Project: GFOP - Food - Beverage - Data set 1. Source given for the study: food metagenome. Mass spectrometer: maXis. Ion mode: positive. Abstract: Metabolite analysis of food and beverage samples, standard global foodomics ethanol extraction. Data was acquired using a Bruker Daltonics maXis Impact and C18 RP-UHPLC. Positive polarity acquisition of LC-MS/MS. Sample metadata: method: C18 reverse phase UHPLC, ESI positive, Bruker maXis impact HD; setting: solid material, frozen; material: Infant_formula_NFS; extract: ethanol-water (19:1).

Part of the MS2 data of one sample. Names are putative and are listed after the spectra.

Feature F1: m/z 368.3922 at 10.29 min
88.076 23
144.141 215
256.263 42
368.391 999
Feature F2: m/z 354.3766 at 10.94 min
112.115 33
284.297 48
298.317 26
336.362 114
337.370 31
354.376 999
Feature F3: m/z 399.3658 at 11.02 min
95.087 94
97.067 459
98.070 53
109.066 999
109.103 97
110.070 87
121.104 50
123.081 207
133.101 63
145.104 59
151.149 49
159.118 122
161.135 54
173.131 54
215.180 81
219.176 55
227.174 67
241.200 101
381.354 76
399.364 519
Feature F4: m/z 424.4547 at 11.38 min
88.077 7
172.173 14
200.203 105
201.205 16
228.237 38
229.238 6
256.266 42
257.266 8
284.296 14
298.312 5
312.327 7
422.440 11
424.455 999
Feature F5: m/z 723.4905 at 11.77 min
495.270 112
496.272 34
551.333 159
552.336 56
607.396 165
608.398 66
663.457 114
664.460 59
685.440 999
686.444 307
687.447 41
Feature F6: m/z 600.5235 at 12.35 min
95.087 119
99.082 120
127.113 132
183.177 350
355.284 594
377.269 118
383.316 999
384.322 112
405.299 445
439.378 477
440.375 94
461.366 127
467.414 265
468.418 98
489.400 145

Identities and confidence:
F1 (368.3922): The ion is C24H50NO+.
Fragment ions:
  m/z 88.076 C4H10NO+
  m/z 144.141 C8H18NO+
  m/z 256.263 C16H34NO+ (C8H16 lost)
  m/z 368.391 C24H50NO+ precursor
F2 (354.3766): C23H48NO+; most likely C23H47NO as [M+H]+. No structure assigned.
Fragment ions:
  m/z 284.297 C18H38NO+ (C5H10 lost)
  m/z 336.362 C23H46N+ (H2O lost)
  m/z 354.376 C23H48NO+ precursor
F3 (399.3658): The ion is C28H47O+. Class: Steroids and steroid derivatives.
Fragment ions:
  m/z 95.087 C7H11+
  m/z 97.067 C6H9O+
  m/z 109.066 C7H9O+
  m/z 109.103 C8H13+
  m/z 123.081 C8H11O+
  m/z 133.101 C10H13+
  m/z 151.149 C11H19+
  m/z 159.118 C12H15+
  m/z 161.135 C12H17+
  m/z 215.180 C16H23+ (C12H24O lost)
  m/z 219.176 C15H23O+ (C13H24 lost)
  m/z 381.354 C28H45+ (H2O lost)
  m/z 399.364 C28H47O+ precursor
F4 (424.4547): C28H58NO+; most likely C28H57NO as [M+H]+. No structure assigned. Class: Fatty Acyls.
Chance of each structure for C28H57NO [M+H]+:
  N-hexadecyldodecanamide, CCCCCCCCCCCCCCCCNC(=O)CCCCCCCCCCC (0.46)
  N-dodecylhexadecanamide, CCCCCCCCCCCCCCCC(=O)NCCCCCCCCCCCC (0.14)
  N-octadecyldecanamide, CCCCCCCCCCCCCCCCCCNC(=O)CCCCCCCCC (0.07)
  N-octylicosanamide, CCCCCCCCCCCCCCCCCCCC(=O)NCCCCCCCC (0.04)
  N-tetradecyltetradecanamide, CCCCCCCCCCCCCCNC(=O)CCCCCCCCCCCCC (0.03)
  other (0.26)
Fragment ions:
  m/z 88.077 C4H10NO+
  m/z 200.203 C12H26NO+
  m/z 256.266 C16H34NO+ (C12H24 lost)
  m/z 284.296 C18H38NO+ (C10H20 lost)
  m/z 298.312 C19H40NO+ (C9H18 lost)
  m/z 312.327 C20H42NO+ (C8H16 lost)
  m/z 424.455 C28H58NO+ precursor
F5 (723.4905): Unknown.
F6 (600.5235): Lipid: TG 32:0 (C35H66O6, [M+NH4]+).
Fragment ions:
  m/z 95.087 C7H11+
  m/z 99.082 C6H11O+
  m/z 127.113 C8H15O+
  m/z 183.177 C12H23O+
  m/z 355.284 C21H39O4+
  m/z 383.316 C23H43O4+
  m/z 439.378 C27H51O4+ (C8H19NO2 lost)
  m/z 440.375 C26H50NO4+ (C9H20O2 lost)
  m/z 467.414 C29H55O4+ (C6H15NO2 lost)
